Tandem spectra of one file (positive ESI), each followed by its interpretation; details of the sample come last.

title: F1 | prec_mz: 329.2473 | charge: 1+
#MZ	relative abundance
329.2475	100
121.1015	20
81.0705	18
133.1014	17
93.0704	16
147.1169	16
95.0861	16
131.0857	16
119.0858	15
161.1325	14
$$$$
Ion formula C22H33O2+; adduct and structure open. Estimated probability 1.00. It comes off at 10.2 min.
Assigned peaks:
- m/z 81.0705 C6H9+
- m/z 93.0704 C7H9+
- m/z 95.0861 C7H11+
- m/z 119.0858 C9H11+
- m/z 121.1015 C9H13+
- m/z 131.0857 C10H11+
- m/z 133.1014 C10H13+
- m/z 147.1169 C11H15+
- m/z 161.1325 C12H17+
- m/z 329.2475 C22H33O2+ (precursor)

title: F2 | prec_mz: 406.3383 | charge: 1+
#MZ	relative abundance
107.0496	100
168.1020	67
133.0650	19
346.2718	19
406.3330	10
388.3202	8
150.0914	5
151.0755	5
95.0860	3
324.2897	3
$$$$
Not annotated. It comes off at 10.0 min.

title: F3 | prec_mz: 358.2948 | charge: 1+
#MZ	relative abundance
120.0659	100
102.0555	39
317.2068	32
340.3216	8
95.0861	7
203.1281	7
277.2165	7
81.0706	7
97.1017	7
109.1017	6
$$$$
Ion formula C20H40NO4+; adduct and structure open. Likely class: Carboxylic acids and derivatives. Estimated probability 1.00. It comes off at 9.9 min.
Assigned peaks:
- m/z 81.0706 C6H9+
- m/z 95.0861 C7H11+
- m/z 97.1017 C7H13+
- m/z 102.0555 C4H8NO2+
- m/z 109.1017 C8H13+
- m/z 120.0659 C4H10NO3+
- m/z 203.1281 C10H19O4+
- m/z 277.2165 C18H29O2+ loss of C2H11NO2

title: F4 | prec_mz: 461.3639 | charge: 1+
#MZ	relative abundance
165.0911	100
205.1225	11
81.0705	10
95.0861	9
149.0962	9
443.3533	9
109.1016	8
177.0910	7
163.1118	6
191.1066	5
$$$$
Ion formula C29H49O4+; adduct and structure open. Likely class: Prenol lipids. Estimated probability 1.00. It comes off at 9.8 min.
Assigned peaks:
- m/z 81.0705 C6H9+
- m/z 95.0861 C7H11+
- m/z 109.1016 C8H13+
- m/z 149.0962 C10H13O+
- m/z 163.1118 C11H15O+
- m/z 165.0911 C10H13O2+
- m/z 177.0910 C11H13O2+
- m/z 191.1066 C12H15O2+
- m/z 205.1225 C13H17O2+
- m/z 443.3533 C29H47O3+ loss of H2O

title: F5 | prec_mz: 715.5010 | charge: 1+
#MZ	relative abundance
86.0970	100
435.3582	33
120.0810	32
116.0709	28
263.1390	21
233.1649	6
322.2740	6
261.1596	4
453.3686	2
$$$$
Likely formula C40H66N4O7 ([M+H]+, ion C40H67N4O7+). Estimated probability 0.94. It comes off at 10.3 min.
Assigned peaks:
- m/z 86.0970 C5H12N+
- m/z 116.0709 C5H10NO2+
- m/z 120.0810 C8H10N+
- m/z 233.1649 C14H21N2O+
- m/z 263.1390 C14H19N2O3+
- m/z 322.2740 C20H36NO2+
- m/z 435.3582 C26H47N2O3+

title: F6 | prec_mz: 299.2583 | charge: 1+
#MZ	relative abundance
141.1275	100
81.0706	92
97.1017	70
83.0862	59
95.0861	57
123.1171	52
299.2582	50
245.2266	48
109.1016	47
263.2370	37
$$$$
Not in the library, but it fragments like FA 18:2 offset by +18.0106 = +H2O. 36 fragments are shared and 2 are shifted. That gives C18H35O3+. Likely change: water added: a hydrated form, or a less dehydrated ion of the same compound. Treat the relationship as a lead only. It comes off at 10.4 min.
Assigned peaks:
- m/z 81.0706 C6H9+
- m/z 83.0862 C6H11+
- m/z 95.0861 C7H11+
- m/z 97.1017 C7H13+
- m/z 109.1016 C8H13+
- m/z 123.1171 C9H15+
- m/z 141.1275 C9H17O+
- m/z 245.2266 C18H29+ loss of 3 H2O
- m/z 263.2370 C18H31O+ loss of 2 H2O
- m/z 299.2582 C18H35O3+ (precursor)

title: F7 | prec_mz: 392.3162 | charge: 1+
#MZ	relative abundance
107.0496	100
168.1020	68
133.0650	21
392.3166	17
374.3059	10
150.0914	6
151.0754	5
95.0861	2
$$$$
Likely formula C24H41NO3 ([M+H]+, ion C24H42NO3+). Likely class: Benzene and substituted derivatives. Estimated probability 0.99. It comes off at 9.8 min.
Assigned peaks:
- m/z 107.0496 C7H7O+
- m/z 133.0650 C9H9O+
- m/z 150.0914 C9H12NO+
- m/z 151.0754 C9H11O2+
- m/z 168.1020 C9H14NO2+
- m/z 374.3059 C24H40NO2+ loss of H2O
- m/z 392.3166 C24H42NO3+ (precursor)
Possible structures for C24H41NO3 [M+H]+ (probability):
- 16% CCCCCCCCCCCCCCC(=O)NC(CO)Cc1ccc(O)cc1 (in silico)
- 84% other

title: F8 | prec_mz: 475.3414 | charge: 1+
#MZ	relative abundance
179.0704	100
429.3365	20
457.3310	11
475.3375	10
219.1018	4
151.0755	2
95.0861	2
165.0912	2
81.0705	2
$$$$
Ion formula C29H47O5+; adduct and structure open. Estimated probability 0.99. It comes off at 10.3 min.
Assigned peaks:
- m/z 179.0704 C10H11O3+
- m/z 429.3365 C28H45O3+ loss of CH2O2
- m/z 457.3310 C29H45O4+ loss of H2O
- m/z 475.3375 C29H47O5+ (precursor)

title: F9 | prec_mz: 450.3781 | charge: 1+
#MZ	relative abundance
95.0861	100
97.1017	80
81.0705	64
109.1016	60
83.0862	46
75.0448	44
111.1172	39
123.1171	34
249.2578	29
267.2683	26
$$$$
Likely formula C24H48O6 ([M+NH4]+, ion C24H52NO6+). Estimated probability 0.94. It comes off at 9.8 min.
Assigned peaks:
- m/z 75.0448 C3H7O2+
- m/z 81.0705 C6H9+
- m/z 83.0862 C6H11+
- m/z 95.0861 C7H11+
- m/z 97.1017 C7H13+
- m/z 109.1016 C8H13+
- m/z 111.1172 C8H15+
- m/z 123.1171 C9H15+

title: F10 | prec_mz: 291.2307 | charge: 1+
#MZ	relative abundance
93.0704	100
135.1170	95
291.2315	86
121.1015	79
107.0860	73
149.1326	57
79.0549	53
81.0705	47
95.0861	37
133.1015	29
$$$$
Ion formula C19H31O2+; adduct and structure open. Likely class: Fatty Acyls. Estimated probability 1.00. It comes off at 9.7 min.
Assigned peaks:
- m/z 79.0549 C6H7+
- m/z 81.0705 C6H9+
- m/z 93.0704 C7H9+
- m/z 95.0861 C7H11+
- m/z 107.0860 C8H11+
- m/z 121.1015 C9H13+
- m/z 133.1015 C10H13+
- m/z 135.1170 C10H15+
- m/z 149.1326 C11H17+
- m/z 291.2315 C19H31O2+ (precursor)

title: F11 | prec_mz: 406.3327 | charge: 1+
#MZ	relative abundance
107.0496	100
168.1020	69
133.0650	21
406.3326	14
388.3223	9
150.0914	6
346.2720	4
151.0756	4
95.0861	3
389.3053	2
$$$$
Likely formula C25H43NO3 ([M+H]+, ion C25H44NO3+). Likely class: Benzene and substituted derivatives. Estimated probability 1.00. It comes off at 10.0 min.
Assigned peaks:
- m/z 107.0496 C7H7O+
- m/z 133.0650 C9H9O+
- m/z 150.0914 C9H12NO+
- m/z 151.0756 C9H11O2+
- m/z 168.1020 C9H14NO2+
- m/z 388.3223 C25H42NO2+ loss of H2O
- m/z 406.3326 C25H44NO3+ (precursor)
Possible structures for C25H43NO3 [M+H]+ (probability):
- 17% CCCCCCCCCCCCCCCC(=O)NC(CO)Cc1ccc(O)cc1 (in silico)
- 83% other

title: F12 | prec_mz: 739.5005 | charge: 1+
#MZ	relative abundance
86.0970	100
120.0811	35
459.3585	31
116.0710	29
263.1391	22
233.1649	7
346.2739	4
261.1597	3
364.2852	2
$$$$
Likely formula C42H66N4O7 ([M+H]+, ion C42H67N4O7+). Estimated probability 0.92. It comes off at 10.1 min.
Assigned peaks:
- m/z 86.0970 C5H12N+
- m/z 116.0710 C5H10NO2+
- m/z 120.0811 C8H10N+
- m/z 233.1649 C14H21N2O+
- m/z 263.1391 C14H19N2O3+
- m/z 346.2739 C22H36NO2+
- m/z 459.3585 C28H47N2O3+
Possible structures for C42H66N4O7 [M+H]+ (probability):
- 18% CCCCCC=CCC=CCCCCCCCC(=O)NC(C(=O)NC(C(=O)NC(Cc1ccccc1)C(=O)N1CCCC1C(=O)O)C(C)CC)C(C)O (in silico)
- 82% other

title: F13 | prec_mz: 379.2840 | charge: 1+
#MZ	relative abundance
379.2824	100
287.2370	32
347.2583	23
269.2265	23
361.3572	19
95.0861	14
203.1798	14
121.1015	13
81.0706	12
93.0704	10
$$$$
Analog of MG 18:3; mass difference +26.0157, +C2H2. 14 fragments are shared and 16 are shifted. So [M+H]+ of C23H38O4. The scaffold is a hypothesis. It comes off at 10.0 min.
Assigned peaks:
- m/z 81.0706 C6H9+
- m/z 93.0704 C7H9+
- m/z 95.0861 C7H11+
- m/z 121.1015 C9H13+
- m/z 203.1798 C15H23+
- m/z 269.2265 C20H29+
- m/z 287.2370 C20H31O+ loss of C3H8O3
- m/z 379.2824 C23H39O4+ (precursor)

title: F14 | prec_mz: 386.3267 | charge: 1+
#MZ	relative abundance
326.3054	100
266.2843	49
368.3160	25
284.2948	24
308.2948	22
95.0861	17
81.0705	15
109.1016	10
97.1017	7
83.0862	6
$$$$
Ion formula C22H44NO4+; adduct and structure open. Estimated probability 1.00. It comes off at 10.2 min.
Assigned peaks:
- m/z 81.0705 C6H9+
- m/z 83.0862 C6H11+
- m/z 95.0861 C7H11+
- m/z 97.1017 C7H13+
- m/z 109.1016 C8H13+
- m/z 266.2843 C18H36N+
- m/z 284.2948 C18H38NO+
- m/z 308.2948 C20H38NO+ loss of C2H6O3
- m/z 326.3054 C20H40NO2+ loss of C2H4O2
- m/z 368.3160 C22H42NO3+ loss of H2O

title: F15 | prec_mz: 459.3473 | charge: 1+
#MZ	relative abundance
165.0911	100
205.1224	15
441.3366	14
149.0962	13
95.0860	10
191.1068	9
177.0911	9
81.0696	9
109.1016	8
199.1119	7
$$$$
Ion formula C29H47O4+; adduct and structure open. Likely class: Prenol lipids. Estimated probability 1.00. It comes off at 10.3 min.
Assigned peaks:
- m/z 81.0696 C6H9+
- m/z 95.0860 C7H11+
- m/z 109.1016 C8H13+
- m/z 149.0962 C10H13O+
- m/z 165.0911 C10H13O2+
- m/z 177.0911 C11H13O2+
- m/z 191.1068 C12H15O2+
- m/z 199.1119 C14H15O+
- m/z 205.1224 C13H17O2+
- m/z 441.3366 C29H45O3+ loss of H2O

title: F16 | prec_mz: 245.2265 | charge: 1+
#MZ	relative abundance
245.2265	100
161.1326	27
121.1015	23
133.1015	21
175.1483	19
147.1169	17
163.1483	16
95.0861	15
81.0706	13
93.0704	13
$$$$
Ion formula C18H29+; adduct and structure open. Estimated probability 1.00. It comes off at 10.0 min.
Assigned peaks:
- m/z 81.0706 C6H9+
- m/z 93.0704 C7H9+
- m/z 95.0861 C7H11+
- m/z 121.1015 C9H13+
- m/z 133.1015 C10H13+
- m/z 147.1169 C11H15+ loss of C7H14
- m/z 161.1326 C12H17+ loss of C6H12
- m/z 163.1483 C12H19+ loss of C6H10
- m/z 175.1483 C13H19+ loss of C5H10
- m/z 245.2265 C18H29+ (precursor)

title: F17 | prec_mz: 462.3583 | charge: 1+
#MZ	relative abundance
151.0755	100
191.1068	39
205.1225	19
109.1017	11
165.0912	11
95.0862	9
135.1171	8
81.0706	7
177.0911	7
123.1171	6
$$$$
Likely formula C28H44O4 ([M+NH4]+, ion C28H48NO4+). Likely class: Prenol lipids. Estimated probability 0.97. It comes off at 9.7 min.
Assigned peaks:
- m/z 81.0706 C6H9+
- m/z 95.0862 C7H11+
- m/z 109.1017 C8H13+
- m/z 123.1171 C9H15+
- m/z 135.1171 C10H15+
- m/z 151.0755 C9H11O2+
- m/z 165.0912 C10H13O2+
- m/z 177.0911 C11H13O2+
- m/z 191.1068 C12H15O2+
- m/z 205.1225 C13H17O2+

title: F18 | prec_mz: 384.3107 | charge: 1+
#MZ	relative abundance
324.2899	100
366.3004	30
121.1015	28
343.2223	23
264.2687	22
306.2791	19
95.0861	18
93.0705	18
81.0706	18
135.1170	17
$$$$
Ion formula C22H42NO4+; adduct and structure open. Estimated probability 1.00. It comes off at 9.9 min.
Assigned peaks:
- m/z 81.0706 C6H9+
- m/z 93.0705 C7H9+
- m/z 95.0861 C7H11+
- m/z 121.1015 C9H13+
- m/z 135.1170 C10H15+
- m/z 264.2687 C18H34N+
- m/z 306.2791 C20H36NO+ loss of C2H6O3
- m/z 324.2899 C20H38NO2+ loss of C2H4O2
- m/z 366.3004 C22H40NO3+ loss of H2O

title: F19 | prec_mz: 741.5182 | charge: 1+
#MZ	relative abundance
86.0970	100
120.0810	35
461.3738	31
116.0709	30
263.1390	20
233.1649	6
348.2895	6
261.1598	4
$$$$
Likely formula C42H68N4O7 ([M+H]+, ion C42H69N4O7+). Estimated probability 0.95. It comes off at 10.3 min.
Assigned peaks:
- m/z 86.0970 C5H12N+
- m/z 116.0709 C5H10NO2+
- m/z 120.0810 C8H10N+
- m/z 233.1649 C14H21N2O+
- m/z 263.1390 C14H19N2O3+
- m/z 348.2895 C22H38NO2+
- m/z 461.3738 C28H49N2O3+

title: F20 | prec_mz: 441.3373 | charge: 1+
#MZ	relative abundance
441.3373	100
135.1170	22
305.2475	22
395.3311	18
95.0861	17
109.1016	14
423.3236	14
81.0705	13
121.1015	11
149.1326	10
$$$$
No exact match. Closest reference: enoxolone, CC1(C(=O)O)CCC2(C)CCC3(C)C(=CC(=O)C4C5(C)CCC(O)C(C)(C)C5CCC43C)C2C1 ([M+H-H2O]+ 453.3363), shifted by -12.0000 (-C). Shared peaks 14, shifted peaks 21. That gives C29H45O3+. The formula is firmer than the structure. It comes off at 10.3 min.
Assigned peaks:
- m/z 81.0705 C6H9+
- m/z 95.0861 C7H11+
- m/z 109.1016 C8H13+
- m/z 121.1015 C9H13+
- m/z 135.1170 C10H15+
- m/z 149.1326 C11H17+
- m/z 395.3311 C28H43O+ loss of CH2O2
- m/z 441.3373 C29H45O3+ (precursor)

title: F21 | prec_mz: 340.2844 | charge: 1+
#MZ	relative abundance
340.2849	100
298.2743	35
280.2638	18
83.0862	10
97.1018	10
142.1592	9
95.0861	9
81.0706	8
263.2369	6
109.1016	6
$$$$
Ion formula C20H38NO3+; adduct and structure open. Estimated probability 1.00. It comes off at 9.9 min.
Assigned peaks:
- m/z 81.0706 C6H9+
- m/z 83.0862 C6H11+
- m/z 95.0861 C7H11+
- m/z 97.1018 C7H13+
- m/z 109.1016 C8H13+
- m/z 142.1592 C9H20N+
- m/z 263.2369 C18H31O+ loss of C2H7NO2
- m/z 280.2638 C18H34NO+ loss of C2H4O2
- m/z 298.2743 C18H36NO2+ loss of C2H2O
- m/z 340.2849 C20H38NO3+ (precursor)

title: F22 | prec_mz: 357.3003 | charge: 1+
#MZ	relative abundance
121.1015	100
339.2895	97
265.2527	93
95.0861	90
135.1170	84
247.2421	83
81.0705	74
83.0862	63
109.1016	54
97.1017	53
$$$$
[M+H]+ of MG 18:1, C21H40O4; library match, given at the level the spectrum supports. The chain is known only by its carbons and double bonds. Class: monoacylglycerol. It comes off at 10.3 min.
Assigned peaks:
- m/z 81.0705 C6H9+
- m/z 83.0862 C6H11+
- m/z 95.0861 C7H11+
- m/z 97.1017 C7H13+
- m/z 109.1016 C8H13+
- m/z 121.1015 C9H13+
- m/z 135.1170 C10H15+
- m/z 247.2421 C18H31+
- m/z 265.2527 C18H33O+ loss of C3H8O3
- m/z 339.2895 C21H39O3+ loss of H2O

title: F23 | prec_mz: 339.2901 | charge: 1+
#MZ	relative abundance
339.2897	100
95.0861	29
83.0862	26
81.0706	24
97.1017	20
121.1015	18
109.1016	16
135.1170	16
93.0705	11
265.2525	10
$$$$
Ion formula C21H39O3+; adduct and structure open. Likely class: Glycerolipids. Estimated probability 1.00. It comes off at 10.3 min.
Assigned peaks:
- m/z 81.0706 C6H9+
- m/z 83.0862 C6H11+
- m/z 93.0705 C7H9+
- m/z 95.0861 C7H11+
- m/z 97.1017 C7H13+
- m/z 109.1016 C8H13+
- m/z 121.1015 C9H13+
- m/z 135.1170 C10H15+
- m/z 265.2525 C18H33O+ loss of C3H6O2
- m/z 339.2897 C21H39O3+ (precursor)

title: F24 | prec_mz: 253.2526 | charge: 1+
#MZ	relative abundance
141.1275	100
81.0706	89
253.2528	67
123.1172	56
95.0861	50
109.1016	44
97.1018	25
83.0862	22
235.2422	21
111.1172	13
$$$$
Ion formula C17H33O+; adduct and structure open. Estimated probability 1.00. It comes off at 9.9 min.
Assigned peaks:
- m/z 81.0706 C6H9+
- m/z 83.0862 C6H11+
- m/z 95.0861 C7H11+
- m/z 97.1018 C7H13+
- m/z 109.1016 C8H13+
- m/z 111.1172 C8H15+
- m/z 123.1172 C9H15+
- m/z 141.1275 C9H17O+
- m/z 235.2422 C17H31+ loss of H2O
- m/z 253.2528 C17H33O+ (precursor)

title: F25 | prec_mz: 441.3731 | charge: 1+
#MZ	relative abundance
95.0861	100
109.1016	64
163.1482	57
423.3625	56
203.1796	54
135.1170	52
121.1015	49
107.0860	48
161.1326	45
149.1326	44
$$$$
Ion formula C30H49O2+; adduct and structure open. Likely class: Prenol lipids. Estimated probability 1.00. It comes off at 9.9 min.
Assigned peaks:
- m/z 95.0861 C7H11+
- m/z 107.0860 C8H11+
- m/z 109.1016 C8H13+
- m/z 121.1015 C9H13+
- m/z 135.1170 C10H15+
- m/z 149.1326 C11H17+
- m/z 161.1326 C12H17+
- m/z 163.1482 C12H19+
- m/z 203.1796 C15H23+
- m/z 423.3625 C30H47O+ loss of H2O

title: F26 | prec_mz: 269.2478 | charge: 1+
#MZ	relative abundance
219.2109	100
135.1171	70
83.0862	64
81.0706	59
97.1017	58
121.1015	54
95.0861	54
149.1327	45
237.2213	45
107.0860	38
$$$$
Ion formula C17H33O2+; adduct and structure open. Likely class: Fatty Acyls. Estimated probability 1.00. It comes off at 10.0 min.
Assigned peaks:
- m/z 81.0706 C6H9+
- m/z 83.0862 C6H11+
- m/z 95.0861 C7H11+
- m/z 97.1017 C7H13+
- m/z 107.0860 C8H11+
- m/z 121.1015 C9H13+
- m/z 135.1171 C10H15+
- m/z 219.2109 C16H27+ loss of CH6O2
- m/z 237.2213 C16H29O+ loss of CH4O
Possible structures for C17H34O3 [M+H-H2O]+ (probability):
- 7% methyl 7-hydroxyhexadecanoate, CCCCCCCCCC(O)CCCCCC(=O)OC
- 7% methyl 10-hydroxyhexadecanoate, CCCCCCC(O)CCCCCCCCC(=O)OC
- 6% methyl 8-hydroxyhexadecanoate, CCCCCCCCC(O)CCCCCCC(=O)OC
- 5% methyl 6-hydroxyhexadecanoate, CCCCCCCCCCC(O)CCCCC(=O)OC
- 3% methyl 9-hydroxyhexadecanoate, CCCCCCCC(O)CCCCCCCC(=O)OC
- 72% other

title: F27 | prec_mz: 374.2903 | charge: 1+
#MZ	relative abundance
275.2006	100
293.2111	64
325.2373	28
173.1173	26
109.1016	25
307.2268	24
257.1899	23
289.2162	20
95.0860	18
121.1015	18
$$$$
Likely formula C20H36O5 ([M+NH4]+, ion C20H40NO5+). Estimated probability 0.93. It comes off at 9.8 min.
Assigned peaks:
- m/z 95.0860 C7H11+
- m/z 109.1016 C8H13+
- m/z 121.1015 C9H13+
- m/z 173.1173 C9H17O3+
- m/z 257.1899 C18H25O+
- m/z 275.2006 C18H27O2+ loss of C2H13NO3
- m/z 289.2162 C19H29O2+ loss of CH11NO3
- m/z 293.2111 C18H29O3+ loss of C2H11NO2
- m/z 307.2268 C19H31O3+ loss of CH9NO2
- m/z 325.2373 C19H33O4+ loss of CH7NO

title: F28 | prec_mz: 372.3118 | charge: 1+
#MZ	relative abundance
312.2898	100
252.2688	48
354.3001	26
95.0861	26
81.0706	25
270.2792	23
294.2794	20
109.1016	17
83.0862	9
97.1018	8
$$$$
Ion formula C21H42NO4+; adduct and structure open. Estimated probability 0.99. It comes off at 10.0 min.
Assigned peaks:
- m/z 81.0706 C6H9+
- m/z 83.0862 C6H11+
- m/z 95.0861 C7H11+
- m/z 97.1018 C7H13+
- m/z 109.1016 C8H13+
- m/z 252.2688 C17H34N+
- m/z 270.2792 C17H36NO+
- m/z 294.2794 C19H36NO+ loss of C2H6O3
- m/z 312.2898 C19H38NO2+ loss of C2H4O2
- m/z 354.3001 C21H40NO3+ loss of H2O

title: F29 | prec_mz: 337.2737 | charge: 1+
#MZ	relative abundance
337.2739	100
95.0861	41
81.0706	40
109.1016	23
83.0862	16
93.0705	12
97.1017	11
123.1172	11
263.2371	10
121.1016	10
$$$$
Ion formula C21H37O3+; adduct and structure open. Estimated probability 1.00. It comes off at 10.0 min.
Assigned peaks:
- m/z 81.0706 C6H9+
- m/z 83.0862 C6H11+
- m/z 93.0705 C7H9+
- m/z 95.0861 C7H11+
- m/z 97.1017 C7H13+
- m/z 109.1016 C8H13+
- m/z 121.1016 C9H13+
- m/z 123.1172 C9H15+
- m/z 263.2371 C18H31O+ loss of C3H6O2
- m/z 337.2739 C21H37O3+ (precursor)

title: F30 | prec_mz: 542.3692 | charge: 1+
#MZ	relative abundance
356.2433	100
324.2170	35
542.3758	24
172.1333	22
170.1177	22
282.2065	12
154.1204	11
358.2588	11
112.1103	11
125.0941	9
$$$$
No confident match or formula. It comes off at 9.7 min.

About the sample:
Species: Mus musculus
Mass spectrometer: Q Exactive
Preparation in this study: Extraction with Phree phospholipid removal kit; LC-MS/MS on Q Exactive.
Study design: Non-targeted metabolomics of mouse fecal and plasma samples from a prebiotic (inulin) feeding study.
Material: feces
Extract: Phree phospholipid removal kit
Treatment: inulin prebiotic
Study: Plasma and Fecal Samples
